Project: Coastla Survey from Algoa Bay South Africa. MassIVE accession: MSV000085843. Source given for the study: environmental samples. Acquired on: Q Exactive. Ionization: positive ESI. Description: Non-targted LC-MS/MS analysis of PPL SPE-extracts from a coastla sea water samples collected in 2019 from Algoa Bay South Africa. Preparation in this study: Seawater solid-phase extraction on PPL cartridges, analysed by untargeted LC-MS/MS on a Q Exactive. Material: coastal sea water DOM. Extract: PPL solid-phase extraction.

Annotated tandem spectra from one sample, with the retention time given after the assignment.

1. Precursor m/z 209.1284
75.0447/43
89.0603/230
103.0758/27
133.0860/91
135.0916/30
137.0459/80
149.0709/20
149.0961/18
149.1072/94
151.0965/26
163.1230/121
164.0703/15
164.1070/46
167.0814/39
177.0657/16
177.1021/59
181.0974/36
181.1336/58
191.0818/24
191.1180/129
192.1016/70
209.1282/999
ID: The ion is C11H17N2O2+. Estimated probability 0.97. It comes off at 2.6 min.
Fragment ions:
- 75.0447 = C3H7O2+
- 103.0758 = C5H11O2+
- 149.0709 = C8H9N2O+
- 149.0961 = C10H13O+
- 149.1072 = C9H13N2+
- 163.1230 = C10H15N2+
- 164.0703 = C9H10NO2+
- 164.1070 = C10H14NO+
- 167.0814 = C8H11N2O2+
- 177.1021 = C10H13N2O+
- 181.0974 = C9H13N2O2+
- 181.1336 = C10H17N2O+
- 191.1180 = C11H15N2O+
- 192.1016 = C11H14NO2+
- 209.1282 = precursor

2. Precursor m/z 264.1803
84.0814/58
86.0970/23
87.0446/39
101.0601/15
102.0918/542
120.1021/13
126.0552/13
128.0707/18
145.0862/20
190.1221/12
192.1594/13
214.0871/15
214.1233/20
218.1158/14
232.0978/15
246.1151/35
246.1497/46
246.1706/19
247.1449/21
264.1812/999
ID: The ion is C12H26NO5+. Estimated probability 0.91. It comes off at 2.9 min.
Fragment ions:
- 84.0814 = C5H10N+
- 86.0970 = C5H12N+
- 87.0446 = C4H7O2+
- 102.0918 = C5H12NO+
- 264.1812 = precursor

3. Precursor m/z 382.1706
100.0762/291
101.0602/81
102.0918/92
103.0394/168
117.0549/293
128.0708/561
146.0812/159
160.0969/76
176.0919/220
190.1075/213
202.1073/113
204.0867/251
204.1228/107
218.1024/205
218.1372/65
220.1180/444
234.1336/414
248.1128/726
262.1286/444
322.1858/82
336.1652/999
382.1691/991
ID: The ion is C15H28NO10+. Likely class: Carboxylic acids and derivatives. Estimated probability 1.00. It comes off at 2.5 min.
Fragment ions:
- 100.0762 = C5H10NO+
- 101.0602 = C5H9O2+
- 102.0918 = C5H12NO+
- 103.0394 = C4H7O3+
- 117.0549 = C5H9O3+
- 128.0708 = C6H10NO2+
- 146.0812 = C6H12NO3+
- 160.0969 = C7H14NO3+
- 176.0919 = C7H14NO4+
- 190.1075 = C8H16NO4+
- 202.1073 = C9H16NO4+
- 204.0867 = C8H14NO5+
- 204.1228 = C9H18NO4+
- 218.1024 = C9H16NO5+
- 220.1180 = C9H18NO5+
- 234.1336 = C10H20NO5+
- 248.1128 = C10H18NO6+
- 262.1286 = C11H20NO6+
- 336.1652 = C14H26NO8+
- 382.1691 = precursor

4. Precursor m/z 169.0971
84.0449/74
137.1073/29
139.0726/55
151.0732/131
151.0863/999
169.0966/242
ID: The ion is C8H13N2O2+. Estimated probability 0.96. It comes off at 2.4 min.
Candidates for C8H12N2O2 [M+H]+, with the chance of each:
- N-cyclopropyl-5-oxopyrrolidine-2-carboxamide, O=C1CCC(C(=O)NC2CC2)N1 14%
- not listed 86%
Fragment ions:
- 84.0449 = C4H6NO+
- 151.0863 = C8H11N2O+
- 169.0966 = precursor

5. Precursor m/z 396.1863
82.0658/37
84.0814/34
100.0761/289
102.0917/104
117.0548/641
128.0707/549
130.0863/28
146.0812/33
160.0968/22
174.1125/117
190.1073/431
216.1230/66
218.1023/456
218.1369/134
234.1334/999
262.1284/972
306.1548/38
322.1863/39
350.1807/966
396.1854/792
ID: The ion is C16H30NO10+. Estimated probability 0.99. It comes off at 3.2 min.
Fragment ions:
- 100.0761 = C5H10NO+
- 102.0917 = C5H12NO+
- 117.0548 = C5H9O3+
- 128.0707 = C6H10NO2+
- 174.1125 = C8H16NO3+
- 190.1073 = C8H16NO4+
- 216.1230 = C10H18NO4+
- 218.1023 = C9H16NO5+
- 234.1334 = C10H20NO5+
- 262.1284 = C11H20NO6+
- 350.1807 = C15H28NO8+
- 396.1854 = precursor

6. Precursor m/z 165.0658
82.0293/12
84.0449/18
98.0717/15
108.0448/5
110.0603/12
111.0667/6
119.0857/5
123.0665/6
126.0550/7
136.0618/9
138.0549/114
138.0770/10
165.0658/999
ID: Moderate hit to ricinine, COc1ccn(C)c(=O)c1C#N; C8H8N2O2 as [M+H]+. The formula is firmer than the structure. It comes off at 2.7 min.
Fragment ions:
- 82.0293 = C4H4NO+
- 84.0449 = C4H6NO+
- 108.0448 = C6H6NO+
- 110.0603 = C6H8NO+
- 138.0549 = C7H8NO2+
- 165.0658 = precursor

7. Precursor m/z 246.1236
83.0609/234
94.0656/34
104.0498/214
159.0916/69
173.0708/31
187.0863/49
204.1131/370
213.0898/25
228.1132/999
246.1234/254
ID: [M+H]+ of 4-Acetamidoantipyrine (C13H15N3O2); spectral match. CC(=O)Nc1c(C)n(C)n(-c2ccccc2)c1=O. It comes off at 3.3 min.
Fragment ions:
- 83.0609 = C4H7N2+
- 94.0656 = C6H8N+
- 104.0498 = C7H6N+
- 159.0916 = C10H11N2+
- 173.0708 = C10H9N2O+
- 187.0863 = C11H11N2O+
- 204.1131 = C11H14N3O+
- 228.1132 = C13H14N3O+
- 246.1234 = precursor

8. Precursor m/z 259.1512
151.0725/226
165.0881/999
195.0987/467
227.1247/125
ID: Likely formula C9H18N6O3 ([M+H]+, ion C9H19N6O3+). Likely class: Triazines. Estimated probability 0.97. It comes off at 3.3 min.
Candidates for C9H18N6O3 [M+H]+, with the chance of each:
- COCNc1nc(NCOC)nc(NCOC)n1 45%
- COCNc1nc(N)nc(N(COC)COC)n1 24%
- not listed 31%
Fragment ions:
- 165.0881 = C6H9N6+
- 195.0987 = C7H11N6O+
- 227.1247 = C8H15N6O2+

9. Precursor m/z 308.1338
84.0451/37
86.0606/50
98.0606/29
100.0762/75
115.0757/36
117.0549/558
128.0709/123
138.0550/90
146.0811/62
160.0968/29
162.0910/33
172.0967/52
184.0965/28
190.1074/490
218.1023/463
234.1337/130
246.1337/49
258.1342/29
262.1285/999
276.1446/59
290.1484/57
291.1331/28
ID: The ion is C12H22NO8+. Likely class: Carboxylic acids and derivatives. Estimated probability 0.99. It comes off at 2.2 min.
Fragment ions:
- 86.0606 = C4H8NO+
- 100.0762 = C5H10NO+
- 117.0549 = C5H9O3+
- 128.0709 = C6H10NO2+
- 138.0550 = C7H8NO2+
- 146.0811 = C6H12NO3+
- 172.0967 = C8H14NO3+
- 190.1074 = C8H16NO4+
- 218.1023 = C9H16NO5+
- 234.1337 = C10H20NO5+
- 246.1337 = C11H20NO5+
- 262.1285 = C11H20NO6+

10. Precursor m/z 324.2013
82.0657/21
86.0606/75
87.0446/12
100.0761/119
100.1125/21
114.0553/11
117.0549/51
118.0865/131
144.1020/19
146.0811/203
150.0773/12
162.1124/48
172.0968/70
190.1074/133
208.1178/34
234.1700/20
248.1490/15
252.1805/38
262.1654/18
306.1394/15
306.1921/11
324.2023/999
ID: Tentative composition C14H30NO7+. Estimated probability 0.82. It comes off at 3.0 min.
Fragment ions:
- 82.0657 = C5H8N+
- 86.0606 = C4H8NO+
- 87.0446 = C4H7O2+
- 100.0761 = C5H10NO+
- 100.1125 = C6H14N+
- 114.0553 = C5H8NO2+
- 117.0549 = C5H9O3+
- 118.0865 = C5H12NO2+
- 144.1020 = C7H14NO2+
- 146.0811 = C6H12NO3+
- 162.1124 = C7H16NO3+
- 172.0968 = C8H14NO3+
- 190.1074 = C8H16NO4+
- 208.1178 = C8H18NO5+
- 234.1700 = C11H24NO4+
- 248.1490 = C11H22NO5+
- 252.1805 = C11H26NO5+
- 262.1654 = C12H24NO5+
- 306.1921 = C14H28NO6+
- 324.2023 = precursor

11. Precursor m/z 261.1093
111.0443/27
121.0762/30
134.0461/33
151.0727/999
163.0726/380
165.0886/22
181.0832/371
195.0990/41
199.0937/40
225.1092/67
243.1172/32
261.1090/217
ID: The ion is best explained as C11H13N6O2+. It comes off at 2.5 min.
Fragment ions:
- 163.0726 = C6H7N6+
- 181.0832 = C6H9N6O+
- 195.0990 = C7H11N6O+
- 261.1090 = precursor

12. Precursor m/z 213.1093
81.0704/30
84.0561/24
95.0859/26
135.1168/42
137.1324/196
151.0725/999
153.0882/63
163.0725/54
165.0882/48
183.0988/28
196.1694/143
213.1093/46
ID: The ion is C9H18NaO4+. This ion alone may not settle the call. Estimated probability 0.93. It comes off at 3.1 min.
Fragment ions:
- 151.0725 = C7H12NaO2+
- 153.0882 = C7H14NaO2+
- 165.0882 = C8H14NaO2+
- 213.1093 = precursor

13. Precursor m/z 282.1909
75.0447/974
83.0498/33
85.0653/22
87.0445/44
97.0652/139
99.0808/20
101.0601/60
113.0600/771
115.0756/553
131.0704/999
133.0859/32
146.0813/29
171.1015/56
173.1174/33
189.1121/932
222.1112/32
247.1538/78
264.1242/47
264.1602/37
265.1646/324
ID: Likely formula C12H24O6 ([M+NH4]+, ion C12H28NO6+). Estimated probability 0.99. It comes off at 3.3 min.
Fragment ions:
- 75.0447 = C3H7O2+
- 87.0445 = C4H7O2+
- 97.0652 = C6H9O+
- 101.0601 = C5H9O2+
- 113.0600 = C6H9O2+
- 115.0756 = C6H11O2+
- 131.0704 = C6H11O3+
- 171.1015 = C9H15O3+
- 189.1121 = C9H17O4+
- 247.1538 = C12H23O5+
- 265.1646 = C12H25O6+

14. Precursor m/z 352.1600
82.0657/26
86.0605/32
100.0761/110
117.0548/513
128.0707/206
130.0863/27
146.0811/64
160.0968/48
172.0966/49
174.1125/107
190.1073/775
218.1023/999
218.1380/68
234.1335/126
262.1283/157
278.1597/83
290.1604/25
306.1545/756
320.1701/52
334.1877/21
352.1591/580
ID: The ion is C14H26NO9+. Likely class: Carboxylic acids and derivatives. Estimated probability 1.00. It comes off at 2.8 min.
Fragment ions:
- 100.0761 = C5H10NO+
- 117.0548 = C5H9O3+
- 128.0707 = C6H10NO2+
- 146.0811 = C6H12NO3+
- 160.0968 = C7H14NO3+
- 172.0966 = C8H14NO3+
- 174.1125 = C8H16NO3+
- 190.1073 = C8H16NO4+
- 218.1023 = C9H16NO5+
- 218.1380 = C10H20NO4+
- 234.1335 = C10H20NO5+
- 262.1283 = C11H20NO6+
- 278.1597 = C12H24NO6+
- 306.1545 = C13H24NO7+
- 352.1591 = precursor

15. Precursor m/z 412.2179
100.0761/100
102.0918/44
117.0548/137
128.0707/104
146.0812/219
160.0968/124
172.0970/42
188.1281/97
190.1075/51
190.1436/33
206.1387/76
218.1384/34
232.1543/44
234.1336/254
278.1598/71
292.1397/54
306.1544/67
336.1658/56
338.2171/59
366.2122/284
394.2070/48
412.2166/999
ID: Likely formula C17H33NO10 ([M+H]+, ion C17H34NO10+). Estimated probability 0.96. It comes off at 2.8 min.
Fragment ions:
- 100.0761 = C5H10NO+
- 102.0918 = C5H12NO+
- 117.0548 = C5H9O3+
- 128.0707 = C6H10NO2+
- 146.0812 = C6H12NO3+
- 160.0968 = C7H14NO3+
- 172.0970 = C8H14NO3+
- 188.1281 = C9H18NO3+
- 190.1075 = C8H16NO4+
- 190.1436 = C9H20NO3+
- 206.1387 = C9H20NO4+
- 218.1384 = C10H20NO4+
- 232.1543 = C11H22NO4+
- 234.1336 = C10H20NO5+
- 278.1598 = C12H24NO6+
- 292.1397 = C12H22NO7+
- 306.1544 = C13H24NO7+
- 336.1658 = C14H26NO8+
- 338.2171 = C15H32NO7+
- 366.2122 = C16H32NO8+
- 394.2070 = C17H32NO9+
- 412.2166 = precursor

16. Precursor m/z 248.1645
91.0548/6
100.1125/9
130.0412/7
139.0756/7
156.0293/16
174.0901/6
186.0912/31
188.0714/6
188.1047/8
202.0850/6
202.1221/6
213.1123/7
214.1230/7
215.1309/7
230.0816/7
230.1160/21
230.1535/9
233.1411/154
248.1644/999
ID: Likely formula C15H21NO2 ([M+H]+, ion C15H22NO2+). Estimated probability 0.73. It comes off at 3.4 min.
Fragment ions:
- 100.1125 = C6H14N+
- 139.0756 = C8H11O2+
- 186.0912 = C12H12NO+
- 202.1221 = C13H16NO+
- 214.1230 = C14H16NO+
- 230.1535 = C15H20NO+
- 233.1411 = C14H19NO2+•
- 248.1644 = precursor

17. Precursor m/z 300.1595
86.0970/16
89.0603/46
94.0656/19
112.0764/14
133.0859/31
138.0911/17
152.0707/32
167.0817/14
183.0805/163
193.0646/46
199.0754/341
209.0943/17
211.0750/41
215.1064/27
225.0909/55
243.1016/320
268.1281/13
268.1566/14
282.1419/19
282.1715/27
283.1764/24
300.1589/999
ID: The ion is C18H22NO3+. Estimated probability 1.00. It comes off at 2.5 min.
Fragment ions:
- 86.0970 = C5H12N+
- 94.0656 = C6H8N+
- 112.0764 = C6H10NO+
- 138.0911 = C8H12NO+
- 152.0707 = C8H10NO2+
- 183.0805 = C13H11O+
- 199.0754 = C13H11O2+
- 211.0750 = C14H11O2+
- 215.1064 = C14H15O2+
- 225.0909 = C15H13O2+
- 243.1016 = C15H15O3+
- 300.1589 = precursor

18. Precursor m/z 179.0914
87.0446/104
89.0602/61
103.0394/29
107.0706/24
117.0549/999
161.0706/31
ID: Likely formula C7H14O5 ([M+H]+, ion C7H15O5+). Estimated probability 1.00. It comes off at 2.3 min.
Candidates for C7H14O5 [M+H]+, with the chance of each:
- 2-(2-hydroxyethoxy)ethyl 2-methoxyacetate, COCC(=O)OCCOCCO 17%
- not listed 83%
Fragment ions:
- 87.0446 = C4H7O2+
- 89.0602 = C4H9O2+
- 117.0549 = C5H9O3+

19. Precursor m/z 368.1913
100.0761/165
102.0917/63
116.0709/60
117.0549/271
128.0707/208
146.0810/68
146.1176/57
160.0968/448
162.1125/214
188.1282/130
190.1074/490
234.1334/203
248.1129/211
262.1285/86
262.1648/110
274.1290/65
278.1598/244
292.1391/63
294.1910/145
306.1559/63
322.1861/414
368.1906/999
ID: Likely formula C15H29NO9 ([M+H]+, ion C15H30NO9+). Likely class: Carboxylic acids and derivatives. Estimated probability 0.94. It comes off at 2.3 min.
Fragment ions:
- 100.0761 = C5H10NO+
- 102.0917 = C5H12NO+
- 116.0709 = C5H10NO2+
- 117.0549 = C5H9O3+
- 128.0707 = C6H10NO2+
- 146.0810 = C6H12NO3+
- 146.1176 = C7H16NO2+
- 160.0968 = C7H14NO3+
- 162.1125 = C7H16NO3+
- 188.1282 = C9H18NO3+
- 190.1074 = C8H16NO4+
- 234.1334 = C10H20NO5+
- 248.1129 = C10H18NO6+
- 262.1285 = C11H20NO6+
- 262.1648 = C12H24NO5+
- 274.1290 = C12H20NO6+
- 278.1598 = C12H24NO6+
- 292.1391 = C12H22NO7+
- 294.1910 = C13H28NO6+
- 322.1861 = C14H28NO7+
- 368.1906 = precursor

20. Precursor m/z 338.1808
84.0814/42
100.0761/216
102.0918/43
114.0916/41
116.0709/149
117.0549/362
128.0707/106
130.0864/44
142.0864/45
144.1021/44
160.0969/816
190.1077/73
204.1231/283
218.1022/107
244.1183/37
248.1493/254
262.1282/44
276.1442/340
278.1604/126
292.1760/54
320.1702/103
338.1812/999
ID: Likely formula C14H27NO8 ([M+H]+, ion C14H28NO8+). Estimated probability 0.88. It comes off at 2.7 min.
Fragment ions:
- 84.0814 = C5H10N+
- 100.0761 = C5H10NO+
- 102.0918 = C5H12NO+
- 114.0916 = C6H12NO+
- 116.0709 = C5H10NO2+
- 117.0549 = C5H9O3+
- 128.0707 = C6H10NO2+
- 130.0864 = C6H12NO2+
- 142.0864 = C7H12NO2+
- 144.1021 = C7H14NO2+
- 160.0969 = C7H14NO3+
- 190.1077 = C8H16NO4+
- 204.1231 = C9H18NO4+
- 218.1022 = C9H16NO5+
- 244.1183 = C11H18NO5+
- 248.1493 = C11H22NO5+
- 262.1282 = C11H20NO6+
- 276.1442 = C12H22NO6+
- 278.1604 = C12H24NO6+
- 292.1760 = C13H26NO6+
- 320.1702 = C14H26NO7+
- 338.1812 = precursor

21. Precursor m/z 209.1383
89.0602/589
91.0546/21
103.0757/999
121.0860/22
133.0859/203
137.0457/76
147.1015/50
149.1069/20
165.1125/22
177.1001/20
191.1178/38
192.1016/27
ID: The ion is C9H21O5+. Likely class: Organooxygen compounds. Estimated probability 1.00. It comes off at 2.8 min.
Fragment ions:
- 89.0602 = C4H9O2+
- 103.0757 = C5H11O2+
- 133.0859 = C6H13O3+
- 147.1015 = C7H15O3+

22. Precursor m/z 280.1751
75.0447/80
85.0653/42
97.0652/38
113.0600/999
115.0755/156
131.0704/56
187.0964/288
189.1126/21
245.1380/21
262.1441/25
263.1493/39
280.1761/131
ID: Likely formula C12H22O6 ([M+NH4]+, ion C12H26NO6+). Estimated probability 0.98. It comes off at 3.1 min.
Fragment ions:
- 75.0447 = C3H7O2+
- 85.0653 = C5H9O+
- 113.0600 = C6H9O2+
- 115.0755 = C6H11O2+
- 131.0704 = C6H11O3+
- 187.0964 = C9H15O4+
- 280.1761 = precursor

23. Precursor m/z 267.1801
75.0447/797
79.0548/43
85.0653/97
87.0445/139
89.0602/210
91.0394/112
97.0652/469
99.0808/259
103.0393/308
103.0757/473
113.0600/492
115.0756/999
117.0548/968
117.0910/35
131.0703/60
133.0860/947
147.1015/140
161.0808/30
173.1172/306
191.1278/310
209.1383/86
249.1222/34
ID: The ion is C12H27O6+. Estimated probability 0.96. It comes off at 3.3 min.
Fragment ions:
- 75.0447 = C3H7O2+
- 79.0548 = C6H7+
- 85.0653 = C5H9O+
- 87.0445 = C4H7O2+
- 89.0602 = C4H9O2+
- 91.0394 = C3H7O3+
- 97.0652 = C6H9O+
- 99.0808 = C6H11O+
- 103.0393 = C4H7O3+
- 103.0757 = C5H11O2+
- 113.0600 = C6H9O2+
- 115.0756 = C6H11O2+
- 117.0548 = C5H9O3+
- 131.0703 = C6H11O3+
- 133.0860 = C6H13O3+
- 147.1015 = C7H15O3+
- 173.1172 = C9H17O3+
- 191.1278 = C9H19O4+
- 209.1383 = C9H21O5+
